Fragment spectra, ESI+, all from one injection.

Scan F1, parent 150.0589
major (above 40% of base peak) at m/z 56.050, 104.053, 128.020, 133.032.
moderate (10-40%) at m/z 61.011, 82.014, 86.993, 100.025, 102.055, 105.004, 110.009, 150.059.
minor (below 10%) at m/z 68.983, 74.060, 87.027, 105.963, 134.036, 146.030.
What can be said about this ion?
[M+H]+ of C5H11NO2S: Methionine, CSCCC(N)C(=O)O. Estimated probability 0.92. RT = 0.3 min.
Ranked candidates for C5H11NO2S [M+H]+: Methionine, CSCCC(N)C(=O)O, p=0.92 | other, p=0.08
Annotated peaks: 56.050 C3H6N+ (loss of C2H6O2S) | 61.011 C2H5S+ (loss of C3H7NO2) | 74.060 C3H8NO+ (loss of C2H4OS) | 87.027 C4H7S+ (loss of CH5NO2) | 102.055 C4H8NO2+ (loss of CH4S) | 104.053 C4H10NS+ (loss of CH2O2) | 133.032 C5H9O2S+ (loss of NH3) | 150.059 C5H12NO2S+ (precursor)

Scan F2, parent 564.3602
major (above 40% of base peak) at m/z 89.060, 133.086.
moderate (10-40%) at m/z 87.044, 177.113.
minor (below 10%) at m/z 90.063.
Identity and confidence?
dodecaethylene glycol, C24H50O13, [M+NH4]+, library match (level 2). SMILES C(CO)OCCOCCOCCOCCOCCOCCOCCOCCOCCOCCOCCO. RT = 2.7 min.
Annotated peaks: 87.044 C4H7O2+ | 89.060 C4H9O2+ | 133.086 C6H13O3+ | 177.113 C8H17O4+

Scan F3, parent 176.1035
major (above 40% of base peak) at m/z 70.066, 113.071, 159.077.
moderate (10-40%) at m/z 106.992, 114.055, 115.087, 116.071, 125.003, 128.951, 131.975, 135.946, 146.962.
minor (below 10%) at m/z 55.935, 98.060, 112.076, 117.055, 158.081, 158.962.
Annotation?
Tentative: Citrulline (C6H13N3O3, [M+H]+), NC(=O)NCCCC(N)C(=O)O, or a close isomer. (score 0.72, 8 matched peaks). RT = 0.3 min.
Annotated peaks: 70.066 C4H8N+ | 113.071 C5H9N2O+ (loss of CH5NO2) | 114.055 C5H8NO2+ (loss of CH6N2O) | 115.087 C5H11N2O+ (loss of CH3NO2) | 116.071 C5H10NO2+ (loss of CH4N2O) | 159.077 C6H11N2O3+ (loss of NH3)

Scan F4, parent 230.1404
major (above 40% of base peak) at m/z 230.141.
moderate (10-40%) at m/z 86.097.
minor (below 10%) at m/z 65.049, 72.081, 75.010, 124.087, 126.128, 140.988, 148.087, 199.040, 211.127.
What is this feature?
Composition C12H16N5+; not identified further. Estimated probability 0.97. RT = 2.3 min.
Annotated peaks: 72.081 C4H10N+ | 86.097 C5H12N+ | 124.087 C6H10N3+ | 148.087 C8H10N3+ (loss of C4H6N2) | 230.141 C12H16N5+ (precursor)

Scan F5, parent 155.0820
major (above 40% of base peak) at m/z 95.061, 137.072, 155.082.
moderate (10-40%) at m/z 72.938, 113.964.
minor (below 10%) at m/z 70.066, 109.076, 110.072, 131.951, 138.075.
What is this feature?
C7H11N2O2+; most likely C7H10N2O2 as [M+H]+. No structure assigned. Estimated probability 0.97. RT = 0.3 min.
Annotated peaks: 70.066 C4H8N+ (loss of C3H3NO2) | 95.061 C5H7N2+ (loss of C2H4O2) | 109.076 C6H9N2+ (loss of CH2O2) | 137.072 C7H9N2O+ (loss of H2O) | 155.082 C7H11N2O2+ (precursor)

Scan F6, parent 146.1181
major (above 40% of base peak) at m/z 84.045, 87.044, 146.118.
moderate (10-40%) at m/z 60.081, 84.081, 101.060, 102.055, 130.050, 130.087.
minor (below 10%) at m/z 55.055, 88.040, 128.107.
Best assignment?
Composition C7H16NO2+; not identified further. Estimated probability 1.00. RT = 0.3 min.
Annotated peaks: 55.055 C4H7+ (loss of C3H9NO2) | 60.081 C3H10N+ (loss of C4H6O2) | 84.045 C4H6NO+ (loss of C3H10O) | 84.081 C5H10N+ (loss of C2H6O2) | 87.044 C4H7O2+ (loss of C3H9N) | 88.040 C3H6NO2+ (loss of C4H10) | 101.060 C5H9O2+ (loss of C2H7N) | 102.055 C4H8NO2+ (loss of C3H8) | 128.107 C7H14NO+ (loss of H2O) | 130.087 C6H12NO2+ (loss of CH4) | 146.118 C7H16NO2+ (precursor)

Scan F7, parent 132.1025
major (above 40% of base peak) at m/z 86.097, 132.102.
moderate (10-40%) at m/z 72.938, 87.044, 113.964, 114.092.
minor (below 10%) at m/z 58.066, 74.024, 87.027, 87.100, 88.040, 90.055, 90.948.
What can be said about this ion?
C6H14NO2+; most likely C6H13NO2 as [M+H]+. No structure assigned. Likely class: Carboxylic acids and derivatives. Estimated probability 0.96. RT = 0.3 min.
Ranked candidates for C6H13NO2 [M+H]+: Leucine, CC(C)CC(N)C(=O)O, p=0.16 | Isoleucine, CCC(C)C(N)C(=O)O, p=0.12 | Norleucine, CCCCC(N)C(=O)O, p=0.05 | other, p=0.67
Annotated peaks: 58.066 C3H8N+ (loss of C3H6O2) | 74.024 C2H4NO2+ (loss of C4H10) | 86.097 C5H12N+ (loss of CH2O2) | 87.044 C4H7O2+ (loss of C2H7N) | 88.040 C3H6NO2+ (loss of C3H8) | 90.055 C3H8NO2+ (loss of C3H6) | 114.092 C6H12NO+ (loss of H2O) | 132.102 C6H14NO2+ (precursor)

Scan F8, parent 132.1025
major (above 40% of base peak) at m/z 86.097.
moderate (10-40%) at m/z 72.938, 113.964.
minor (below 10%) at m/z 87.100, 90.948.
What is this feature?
C6H14NO2+; most likely C6H13NO2 as [M+H]+. No structure assigned. Estimated probability 0.99. RT = 0.8 min.
Ranked candidates for C6H13NO2 [M+H]+: Leucine, CC(C)CC(N)C(=O)O, p=0.17 | Isoleucine, CCC(C)C(N)C(=O)O, p=0.12 | Norleucine, CCCCC(N)C(=O)O, p=0.05 | other, p=0.66
Annotated peaks: 86.097 C5H12N+ (loss of CH2O2)

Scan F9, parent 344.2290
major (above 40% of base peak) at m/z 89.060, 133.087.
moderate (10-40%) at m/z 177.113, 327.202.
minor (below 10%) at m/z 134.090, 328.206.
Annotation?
[M+NH4]+ of C14H30O8: heptaethylene glycol, OCCOCCOCCOCCOCCOCCOCCO. Likely class: Organooxygen compounds. Estimated probability 0.96. RT = 2.2 min.
Ranked candidates for C14H30O8 [M+NH4]+: heptaethylene glycol, OCCOCCOCCOCCOCCOCCOCCO, p=0.96 | other, p=0.04
Annotated peaks: 89.060 C4H9O2+ | 133.087 C6H13O3+ | 177.113 C8H17O4+ | 327.202 C14H31O8+ (loss of NH3)

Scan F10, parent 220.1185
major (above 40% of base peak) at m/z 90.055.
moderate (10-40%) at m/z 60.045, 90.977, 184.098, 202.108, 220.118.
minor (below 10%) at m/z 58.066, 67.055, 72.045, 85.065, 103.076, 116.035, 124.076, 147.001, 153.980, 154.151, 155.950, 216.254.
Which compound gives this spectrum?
Level 3: C9H17NO5 | [M+H]+ | pantothenic acid or isomer | CC(C)(CO)C(O)C(=O)NCCC(=O)O. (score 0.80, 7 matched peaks). RT = 0.6 min.
Annotated peaks: 72.045 C3H6NO+ | 90.055 C3H8NO2+ | 103.076 C5H11O2+ | 116.035 C4H6NO3+ | 124.076 C7H10NO+ (loss of C2H8O4) | 184.098 C9H14NO3+ (loss of 2 H2O) | 202.108 C9H16NO4+ (loss of H2O) | 220.118 C9H18NO5+ (precursor)

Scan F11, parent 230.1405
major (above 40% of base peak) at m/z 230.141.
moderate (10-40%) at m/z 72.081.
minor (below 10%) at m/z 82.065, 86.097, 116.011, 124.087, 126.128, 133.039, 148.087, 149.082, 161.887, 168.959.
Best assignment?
Composition C12H16N5+; not identified further. Estimated probability 0.97. RT = 2.0 min.
Annotated peaks: 72.081 C4H10N+ | 82.065 C5H8N+ | 86.097 C5H12N+ | 124.087 C6H10N3+ | 133.039 C5H3N5+• | 148.087 C8H10N3+ (loss of C4H6N2) | 149.082 C7H9N4+ (loss of C5H7N) | 230.141 C12H16N5+ (precursor)

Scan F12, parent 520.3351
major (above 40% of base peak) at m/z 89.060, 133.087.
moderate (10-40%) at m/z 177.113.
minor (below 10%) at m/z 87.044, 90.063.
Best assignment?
[M+NH4]+, C22H46O12, C(O)COCCOCCOCCOCCOCCOCCOCCOCCOCCOCCO, undecaethylene glycol [level 2]. RT = 2.6 min.
Annotated peaks: 87.044 C4H7O2+ | 89.060 C4H9O2+ | 133.087 C6H13O3+ | 177.113 C8H17O4+

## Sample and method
MS platform: Q Exactive
Sample: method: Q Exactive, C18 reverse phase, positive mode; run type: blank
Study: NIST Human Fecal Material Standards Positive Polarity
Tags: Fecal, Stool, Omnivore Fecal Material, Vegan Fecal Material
